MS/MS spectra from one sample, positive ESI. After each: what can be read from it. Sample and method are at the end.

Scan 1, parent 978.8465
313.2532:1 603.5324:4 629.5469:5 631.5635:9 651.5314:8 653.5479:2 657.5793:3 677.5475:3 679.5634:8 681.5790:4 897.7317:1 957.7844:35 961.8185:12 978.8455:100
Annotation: Lipid: TG 60:7 (C63H108O6, [M+NH4]+). Sum composition; the individual chains are not resolved. Retention 10.6 min.
Fragment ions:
  m/z 603.5324 C39H71O4+
  m/z 629.5469 C41H73O4+
  m/z 631.5635 C41H75O4+
  m/z 651.5314 C43H71O4+
  m/z 653.5479 C43H73O4+
  m/z 657.5793 C43H77O4+
  m/z 677.5475 C45H73O4+
  m/z 679.5634 C45H75O4+
  m/z 681.5790 C45H77O4+
  m/z 961.8185 C63H109O6+ (NH3 lost)
  m/z 978.8455 precursor

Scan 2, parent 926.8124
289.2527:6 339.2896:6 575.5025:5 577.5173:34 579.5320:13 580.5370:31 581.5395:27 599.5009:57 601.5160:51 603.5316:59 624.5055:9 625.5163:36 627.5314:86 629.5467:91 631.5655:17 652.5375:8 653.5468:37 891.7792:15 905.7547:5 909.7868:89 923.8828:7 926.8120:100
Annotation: Composition C59H108NO6+; not identified further. Likely class: Glycerolipids. Retention 10.4 min.
Fragment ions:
  m/z 289.2527 C20H33O+
  m/z 339.2896 C21H39O3+
  m/z 575.5025 C37H67O4+
  m/z 577.5173 C37H69O4+
  m/z 579.5320 C37H71O4+
  m/z 599.5009 C39H67O4+
  m/z 601.5160 C39H69O4+
  m/z 603.5316 C39H71O4+
  m/z 625.5163 C41H69O4+
  m/z 627.5314 C41H71O4+
  m/z 629.5467 C41H73O4+
  m/z 631.5655 C41H75O4+
  m/z 653.5468 C43H73O4+
  m/z 891.7792 C59H103O5+ (H2O + NH3 lost)
  m/z 909.7868 C59H105O6+ (NH3 lost)
  m/z 926.8120 precursor

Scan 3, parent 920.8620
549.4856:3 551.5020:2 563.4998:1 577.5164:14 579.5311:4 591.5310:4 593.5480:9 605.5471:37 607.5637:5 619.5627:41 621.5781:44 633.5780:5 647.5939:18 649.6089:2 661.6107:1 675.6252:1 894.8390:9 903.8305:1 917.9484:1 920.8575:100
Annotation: Lipid: TG 55:1 (C58H110O6, [M+NH4]+). Sum composition; the individual chains are not resolved. Retention 11.1 min.
Fragment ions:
  m/z 549.4856 C35H65O4+
  m/z 577.5164 C37H69O4+
  m/z 579.5311 C37H71O4+
  m/z 591.5310 C38H71O4+
  m/z 593.5480 C38H73O4+
  m/z 605.5471 C39H73O4+
  m/z 607.5637 C39H75O4+
  m/z 619.5627 C40H75O4+
  m/z 621.5781 C40H77O4+
  m/z 633.5780 C41H77O4+
  m/z 647.5939 C42H79O4+
  m/z 649.6089 C42H81O4+
  m/z 920.8575 precursor

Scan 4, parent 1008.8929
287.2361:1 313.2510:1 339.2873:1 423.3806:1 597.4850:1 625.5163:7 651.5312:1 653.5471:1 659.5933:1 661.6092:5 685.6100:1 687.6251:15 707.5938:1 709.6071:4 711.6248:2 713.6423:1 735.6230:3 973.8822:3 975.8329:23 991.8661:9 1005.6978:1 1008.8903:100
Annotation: triacylglycerol; TG 62:6; C65H114O6; [M+NH4]+. Retention 11.0 min.
Fragment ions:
  m/z 287.2361 C20H31O+
  m/z 625.5163 C41H69O4+
  m/z 651.5312 C43H71O4+
  m/z 659.5933 C43H79O4+
  m/z 661.6092 C43H81O4+
  m/z 687.6251 C45H83O4+
  m/z 707.5938 C47H79O4+
  m/z 711.6248 C47H83O4+
  m/z 973.8822 C65H115NO4+•
  m/z 991.8661 C65H115O6+ (NH3 lost)
  m/z 1008.8903 precursor

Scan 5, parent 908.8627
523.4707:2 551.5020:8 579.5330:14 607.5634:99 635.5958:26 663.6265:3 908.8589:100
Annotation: Lipid: TG 54:0 (C57H110O6, [M+NH4]+). Sum composition; the individual chains are not resolved. Retention 11.2 min.
Fragment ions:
  m/z 551.5020 C35H67O4+
  m/z 579.5330 C37H71O4+
  m/z 607.5634 C39H75O4+
  m/z 635.5958 C41H79O4+
  m/z 908.8589 precursor

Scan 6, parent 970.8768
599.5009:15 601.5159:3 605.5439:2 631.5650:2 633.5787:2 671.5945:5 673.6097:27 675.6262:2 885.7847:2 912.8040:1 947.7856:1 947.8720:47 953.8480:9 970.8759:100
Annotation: Level 3: TG 59:4 | C62H112O6 | [M+NH4]+. Retention 11.0 min.
Fragment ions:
  m/z 599.5009 C39H67O4+
  m/z 601.5159 C39H69O4+
  m/z 633.5787 C41H77O4+
  m/z 671.5945 C44H79O4+
  m/z 673.6097 C44H81O4+
  m/z 675.6262 C44H83O4+
  m/z 885.7847 C57H105O6+ (C5H11N lost)
  m/z 953.8480 C62H113O6+ (NH3 lost)
  m/z 970.8759 precursor

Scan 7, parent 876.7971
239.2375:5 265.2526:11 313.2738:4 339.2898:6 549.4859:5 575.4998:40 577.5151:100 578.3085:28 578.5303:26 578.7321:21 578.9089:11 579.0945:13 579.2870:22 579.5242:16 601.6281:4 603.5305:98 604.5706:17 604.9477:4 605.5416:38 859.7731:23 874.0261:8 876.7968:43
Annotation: Composition C55H106NO6+; not identified further. Retention 10.5 min.
Fragment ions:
  m/z 239.2375 C16H31O+
  m/z 265.2526 C18H33O+
  m/z 313.2738 C19H37O3+
  m/z 339.2898 C21H39O3+
  m/z 549.4859 C35H65O4+
  m/z 575.4998 C37H67O4+
  m/z 577.5151 C37H69O4+
  m/z 604.5706 C39H74NO3+
  m/z 605.5416 C38H71NO4+•
  m/z 859.7731 C55H103O6+ (NH3 lost)
  m/z 876.7968 precursor

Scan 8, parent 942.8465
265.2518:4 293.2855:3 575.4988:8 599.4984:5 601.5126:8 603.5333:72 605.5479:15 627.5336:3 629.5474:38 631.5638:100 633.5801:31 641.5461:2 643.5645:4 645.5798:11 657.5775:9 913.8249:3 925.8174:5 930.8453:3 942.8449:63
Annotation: triacylglycerol; TG 57:4; C60H108O6; [M+NH4]+. Retention 10.8 min.
Fragment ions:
  m/z 603.5333 C39H71O4+
  m/z 605.5479 C39H73O4+
  m/z 629.5474 C41H73O4+
  m/z 631.5638 C41H75O4+
  m/z 633.5801 C41H77O4+
  m/z 645.5798 C42H77O4+
  m/z 657.5775 C43H77O4+
  m/z 925.8174 C60H109O6+ (NH3 lost)
  m/z 942.8449 precursor

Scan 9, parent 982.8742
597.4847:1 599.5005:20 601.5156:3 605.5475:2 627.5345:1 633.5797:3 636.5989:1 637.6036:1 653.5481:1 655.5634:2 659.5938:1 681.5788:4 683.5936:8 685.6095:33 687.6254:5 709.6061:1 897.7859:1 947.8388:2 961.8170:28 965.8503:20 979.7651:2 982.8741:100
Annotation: [M+NH4]+ of TG 60:5, C63H112O6 (rule-based lipid annotation). Retention 10.9 min.
Fragment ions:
  m/z 599.5005 C39H67O4+
  m/z 601.5156 C39H69O4+
  m/z 605.5475 C39H73O4+
  m/z 633.5797 C41H77O4+
  m/z 655.5634 C43H75O4+
  m/z 681.5788 C45H77O4+
  m/z 683.5936 C45H79O4+
  m/z 685.6095 C45H81O4+
  m/z 687.6254 C45H83O4+
  m/z 947.8388 C63H111O5+ (H2O + NH3 lost)
  m/z 965.8503 C63H113O6+ (NH3 lost)
  m/z 982.8741 precursor

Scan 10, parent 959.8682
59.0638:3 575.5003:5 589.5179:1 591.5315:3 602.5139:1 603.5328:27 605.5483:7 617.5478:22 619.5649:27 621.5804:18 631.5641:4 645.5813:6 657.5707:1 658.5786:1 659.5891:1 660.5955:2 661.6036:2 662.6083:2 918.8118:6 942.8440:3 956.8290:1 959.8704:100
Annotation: Composition C60H115N2O6+; not identified further. Another ion of the same compound would help confirm this. Retention 10.9 min.
Fragment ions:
  m/z 621.5804 C40H77O4+
  m/z 658.5786 C42H76NO4+
  m/z 659.5891 C38H79N2O6+
  m/z 660.5955 C42H78NO4+
  m/z 662.6083 C42H80NO4+
  m/z 942.8440 C60H112NO6+ (NH3 lost)
  m/z 959.8704 precursor

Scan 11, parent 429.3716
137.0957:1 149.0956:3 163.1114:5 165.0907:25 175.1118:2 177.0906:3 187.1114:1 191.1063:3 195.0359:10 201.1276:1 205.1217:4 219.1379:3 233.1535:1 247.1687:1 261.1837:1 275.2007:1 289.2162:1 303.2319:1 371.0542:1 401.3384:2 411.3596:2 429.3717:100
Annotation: Composition C29H49O2+; not identified further. Likely class: Prenol lipids. Retention 10.9 min.
Fragment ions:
  m/z 149.0956 C10H13O+
  m/z 163.1114 C11H15O+
  m/z 165.0907 C10H13O2+
  m/z 175.1118 C12H15O+
  m/z 177.0906 C11H13O2+
  m/z 191.1063 C12H15O2+
  m/z 201.1276 C14H17O+
  m/z 205.1217 C13H17O2+
  m/z 219.1379 C14H19O2+
  m/z 233.1535 C15H21O2+
  m/z 275.2007 C18H27O2+
  m/z 289.2162 C19H29O2+
  m/z 303.2319 C20H31O2+
  m/z 411.3596 C29H47O+ (H2O lost)
  m/z 429.3717 precursor
Possible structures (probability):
  Cc1c(C)c2c(c(C)c1O)C=CC(C)(CCCC(C)CCCC(C)CCCC(C)C)O2 as [M+H]+: 0.12
  Tocopherylquinone, CC1=C(C)C(=O)C(CCC(C)(O)CCCC(C)CCCC(C)CCCC(C)C)=C(C)C1=O as [M+H-H2O]+: 0.09
  Cc1c(C)c2c(c(C)c1O)CCC(C)(CCCC(C)CCCC(C)CCCC(C)(C)O)O2 as [M+H-H2O]+: 0.04
  13-hydroxy-alpha-tocopherol, Cc1c(C)c2c(c(C)c1O)CCC(C)(CCCC(C)CCCC(C)CCCC(C)CO)O2 as [M+H-H2O]+: 0.03
  not listed: 0.72

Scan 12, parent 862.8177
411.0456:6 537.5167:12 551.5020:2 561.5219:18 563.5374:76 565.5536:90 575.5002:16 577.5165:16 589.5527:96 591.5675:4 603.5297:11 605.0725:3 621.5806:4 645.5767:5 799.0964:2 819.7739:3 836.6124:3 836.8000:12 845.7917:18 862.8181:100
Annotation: Tentative: TG O-52:2 (C55H104O5, [M+NH4]+). Retention 10.9 min.
Fragment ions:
  m/z 561.5219 C37H69O3+
  m/z 563.5374 C37H71O3+
  m/z 565.5536 C37H73O3+
  m/z 577.5165 C37H69O4+
  m/z 589.5527 C39H73O3+
  m/z 591.5675 C39H75O3+
  m/z 862.8181 precursor

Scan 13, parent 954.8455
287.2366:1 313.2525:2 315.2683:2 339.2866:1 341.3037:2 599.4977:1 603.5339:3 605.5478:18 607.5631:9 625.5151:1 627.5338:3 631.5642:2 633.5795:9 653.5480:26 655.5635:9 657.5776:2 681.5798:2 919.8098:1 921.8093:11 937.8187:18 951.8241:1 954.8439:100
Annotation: Composition C61H112NO6+; not identified further. Retention 10.7 min.
Fragment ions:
  m/z 313.2525 C22H33O+
  m/z 315.2683 C22H35O+
  m/z 341.3037 C21H41O3+
  m/z 603.5339 C39H71O4+
  m/z 605.5478 C39H73O4+
  m/z 607.5631 C39H75O4+
  m/z 625.5151 C41H69O4+
  m/z 627.5338 C41H71O4+
  m/z 631.5642 C41H75O4+
  m/z 633.5795 C41H77O4+
  m/z 653.5480 C43H73O4+
  m/z 655.5635 C43H75O4+
  m/z 657.5776 C43H77O4+
  m/z 681.5798 C45H77O4+
  m/z 919.8098 C61H107O5+ (H2O + NH3 lost)
  m/z 921.8093 C60H107NO5+•
  m/z 937.8187 C61H109O6+ (NH3 lost)
  m/z 954.8439 precursor

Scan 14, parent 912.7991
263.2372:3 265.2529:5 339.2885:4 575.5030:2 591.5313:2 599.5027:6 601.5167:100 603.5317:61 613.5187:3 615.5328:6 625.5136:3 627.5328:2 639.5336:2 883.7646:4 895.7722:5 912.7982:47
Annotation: Composition C58H106NO6+; not identified further. Likely class: Glycerolipids. Retention 10.4 min.
Fragment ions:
  m/z 265.2529 C18H33O+
  m/z 339.2885 C21H39O3+
  m/z 599.5027 C39H67O4+
  m/z 601.5167 C39H69O4+
  m/z 603.5317 C39H71O4+
  m/z 615.5328 C40H71O4+
  m/z 895.7722 C58H103O6+ (NH3 lost)
  m/z 912.7982 precursor

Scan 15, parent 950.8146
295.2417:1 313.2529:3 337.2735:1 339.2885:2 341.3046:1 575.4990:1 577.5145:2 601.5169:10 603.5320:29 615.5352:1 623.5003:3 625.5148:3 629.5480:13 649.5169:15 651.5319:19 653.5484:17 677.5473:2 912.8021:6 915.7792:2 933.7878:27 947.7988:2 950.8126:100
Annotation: Composition C61H108NO6+; not identified further. Likely class: Glycerolipids. Retention 10.4 min.
Fragment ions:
  m/z 295.2417 C22H31+
  m/z 313.2529 C22H33O+
  m/z 337.2735 C21H37O3+
  m/z 339.2885 C21H39O3+
  m/z 341.3046 C21H41O3+
  m/z 601.5169 C39H69O4+
  m/z 603.5320 C39H71O4+
  m/z 615.5352 C40H71O4+
  m/z 623.5003 C41H67O4+
  m/z 625.5148 C41H69O4+
  m/z 629.5480 C41H73O4+
  m/z 649.5169 C43H69O4+
  m/z 651.5319 C43H71O4+
  m/z 653.5484 C43H73O4+
  m/z 677.5473 C45H73O4+
  m/z 912.8021 C58H106NO6+ (C3H2 lost)
  m/z 915.7792 C61H103O5+ (H2O + NH3 lost)
  m/z 933.7878 C61H105O6+ (NH3 lost)
  m/z 950.8126 precursor

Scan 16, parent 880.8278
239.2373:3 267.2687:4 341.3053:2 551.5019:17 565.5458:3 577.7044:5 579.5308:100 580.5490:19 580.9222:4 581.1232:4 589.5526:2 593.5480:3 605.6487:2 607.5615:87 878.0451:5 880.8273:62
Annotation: Lipid: TG 52:0 (C55H106O6, [M+NH4]+). Retention 10.9 min.
Fragment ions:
  m/z 267.2687 C18H35O+
  m/z 551.5019 C35H67O4+
  m/z 579.5308 C37H71O4+
  m/z 880.8273 precursor

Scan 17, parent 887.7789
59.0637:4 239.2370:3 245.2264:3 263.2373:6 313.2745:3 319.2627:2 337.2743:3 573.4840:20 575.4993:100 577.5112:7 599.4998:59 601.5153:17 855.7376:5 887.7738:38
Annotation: Composition C55H103N2O6+; not identified further. Another ion of the same compound would help confirm this. Retention 10.1 min.
Fragment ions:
  m/z 263.2373 C18H31O+
  m/z 575.4993 C32H67N2O6+
  m/z 577.5112 C32H69N2O6+
  m/z 887.7738 precursor

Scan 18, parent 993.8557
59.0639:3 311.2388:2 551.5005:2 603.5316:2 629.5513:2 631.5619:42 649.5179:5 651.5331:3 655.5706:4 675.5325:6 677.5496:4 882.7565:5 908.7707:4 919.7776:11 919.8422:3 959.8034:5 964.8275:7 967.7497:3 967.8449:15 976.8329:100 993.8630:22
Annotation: Composition C63H113N2O6+; not identified further. Another ion of the same compound would help confirm this. Retention 10.5 min.
Fragment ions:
  m/z 675.5325 C40H71N2O6+
  m/z 882.7565 C56H100NO6+
  m/z 919.7776 C60H103O6+ (C3H10N2 lost)
  m/z 964.8275 C62H110NO6+ (CH3N lost)
  m/z 967.8449 C61H111N2O6+ (C2H2 lost)
  m/z 976.8329 C63H110NO6+ (NH3 lost)
  m/z 993.8630 precursor

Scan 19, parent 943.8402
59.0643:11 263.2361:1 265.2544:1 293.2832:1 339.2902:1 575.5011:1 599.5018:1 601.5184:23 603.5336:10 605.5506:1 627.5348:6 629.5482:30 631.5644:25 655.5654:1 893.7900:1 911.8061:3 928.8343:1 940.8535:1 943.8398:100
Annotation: Composition C59H111N2O6+; not identified further. Another ion of the same compound would help confirm this. Retention 10.6 min.

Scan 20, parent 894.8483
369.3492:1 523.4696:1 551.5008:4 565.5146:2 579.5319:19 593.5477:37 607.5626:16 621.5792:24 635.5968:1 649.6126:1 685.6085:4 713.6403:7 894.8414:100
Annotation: [M+NH4]+ of TG 53:0, C56H108O6 (rule-based lipid annotation). Retention 11.1 min.
Fragment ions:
  m/z 551.5008 C35H67O4+
  m/z 579.5319 C37H71O4+
  m/z 593.5477 C38H73O4+
  m/z 607.5626 C39H75O4+
  m/z 621.5792 C40H77O4+
  m/z 894.8414 precursor

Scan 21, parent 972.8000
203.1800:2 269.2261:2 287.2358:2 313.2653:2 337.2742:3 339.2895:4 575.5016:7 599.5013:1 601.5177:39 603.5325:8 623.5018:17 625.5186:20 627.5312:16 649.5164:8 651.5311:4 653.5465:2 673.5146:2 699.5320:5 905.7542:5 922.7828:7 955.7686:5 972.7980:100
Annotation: triacylglycerol; TG 60:10; C63H102O6; [M+NH4]+. Only the total of carbons and double bonds is known. Retention 10.1 min.
Fragment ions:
  m/z 203.1800 C15H23+
  m/z 269.2261 C20H29+
  m/z 287.2358 C20H31O+
  m/z 337.2742 C21H37O3+
  m/z 339.2895 C21H39O3+
  m/z 575.5016 C37H67O4+
  m/z 601.5177 C39H69O4+
  m/z 603.5325 C39H71O4+
  m/z 623.5018 C41H67O4+
  m/z 625.5186 C41H69O4+
  m/z 627.5312 C41H71O4+
  m/z 649.5164 C43H69O4+
  m/z 651.5311 C43H71O4+
  m/z 653.5465 C43H73O4+
  m/z 699.5320 C47H71O4+
  m/z 905.7542 C59H101O6+ (C4H5N lost)
  m/z 922.7828 C59H104NO6+ (C4H2 lost)
  m/z 955.7686 C63H103O6+ (NH3 lost)
  m/z 972.7980 precursor

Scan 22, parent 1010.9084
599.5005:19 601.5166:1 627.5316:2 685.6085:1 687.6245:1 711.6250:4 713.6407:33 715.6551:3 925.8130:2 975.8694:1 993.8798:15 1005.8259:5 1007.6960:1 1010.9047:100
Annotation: Lipid: TG 62:5 (C65H116O6, [M+NH4]+). Only the total of carbons and double bonds is known. Retention 11.1 min.
Fragment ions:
  m/z 599.5005 C39H67O4+
  m/z 627.5316 C41H71O4+
  m/z 711.6250 C47H83O4+
  m/z 713.6407 C47H85O4+
  m/z 715.6551 C47H87O4+
  m/z 993.8798 C65H117O6+ (NH3 lost)
  m/z 1010.9047 precursor

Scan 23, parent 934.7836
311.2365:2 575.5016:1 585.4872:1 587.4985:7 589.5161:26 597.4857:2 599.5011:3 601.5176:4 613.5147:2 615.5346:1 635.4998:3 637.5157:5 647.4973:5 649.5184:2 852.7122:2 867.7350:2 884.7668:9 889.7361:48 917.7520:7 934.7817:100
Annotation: triacylglycerol; TG 57:8; C60H100O6; [M+NH4]+. Retention 10.1 min.
Fragment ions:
  m/z 589.5161 C38H69O4+
  m/z 599.5011 C39H67O4+
  m/z 601.5176 C39H69O4+
  m/z 635.4998 C42H67O4+
  m/z 637.5157 C42H69O4+
  m/z 649.5184 C43H69O4+
  m/z 852.7122 C54H94NO6+ (C6H10 lost)
  m/z 884.7668 C56H102NO6+ (C4H2 lost)
  m/z 934.7817 precursor

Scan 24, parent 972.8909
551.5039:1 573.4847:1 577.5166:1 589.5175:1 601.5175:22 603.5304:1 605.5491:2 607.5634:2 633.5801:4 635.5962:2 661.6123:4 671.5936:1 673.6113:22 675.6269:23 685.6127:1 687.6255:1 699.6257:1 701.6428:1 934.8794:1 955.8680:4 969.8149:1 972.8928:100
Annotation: Lipid: TG 59:3 (C62H114O6, [M+NH4]+). Retention 11.2 min.
Fragment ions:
  m/z 551.5039 C35H67O4+
  m/z 573.4847 C37H65O4+
  m/z 577.5166 C37H69O4+
  m/z 601.5175 C39H69O4+
  m/z 605.5491 C39H73O4+
  m/z 607.5634 C39H75O4+
  m/z 633.5801 C41H77O4+
  m/z 635.5962 C41H79O4+
  m/z 661.6123 C43H81O4+
  m/z 671.5936 C44H79O4+
  m/z 673.6113 C44H81O4+
  m/z 675.6269 C44H83O4+
  m/z 685.6127 C45H81O4+
  m/z 687.6255 C45H83O4+
  m/z 699.6257 C46H83O4+
  m/z 701.6428 C46H85O4+
  m/z 934.8794 C59H116NO6+ (C3H2 lost)
  m/z 955.8680 C62H115O6+ (NH3 lost)
  m/z 972.8928 precursor

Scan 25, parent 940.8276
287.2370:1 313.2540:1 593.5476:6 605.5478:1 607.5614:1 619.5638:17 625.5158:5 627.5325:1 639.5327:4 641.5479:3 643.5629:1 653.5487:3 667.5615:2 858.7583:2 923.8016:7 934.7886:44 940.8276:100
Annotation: [M+NH4]+ of TG 57:5, C60H106O6 (rule-based lipid annotation). Retention 10.7 min.
Fragment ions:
  m/z 593.5476 C38H73O4+
  m/z 619.5638 C40H75O4+
  m/z 625.5158 C41H69O4+
  m/z 639.5327 C42H71O4+
  m/z 641.5479 C42H73O4+
  m/z 653.5487 C43H73O4+
  m/z 667.5615 C44H75O4+
  m/z 858.7583 C54H100NO6+ (C6H10 lost)
  m/z 923.8016 C60H107O6+ (NH3 lost)
  m/z 940.8276 precursor

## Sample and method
Organism or sample type: Rattus norvegicus
Preparation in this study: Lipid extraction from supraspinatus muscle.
Time: 60 days after surgery
Setting: left shoulder
Material: supraspinatus muscle
Health: rotator cuff tear
Project: Metabolomics Workbench ST000666 - GNPS - Rat Rotator Cuff Lipidomics
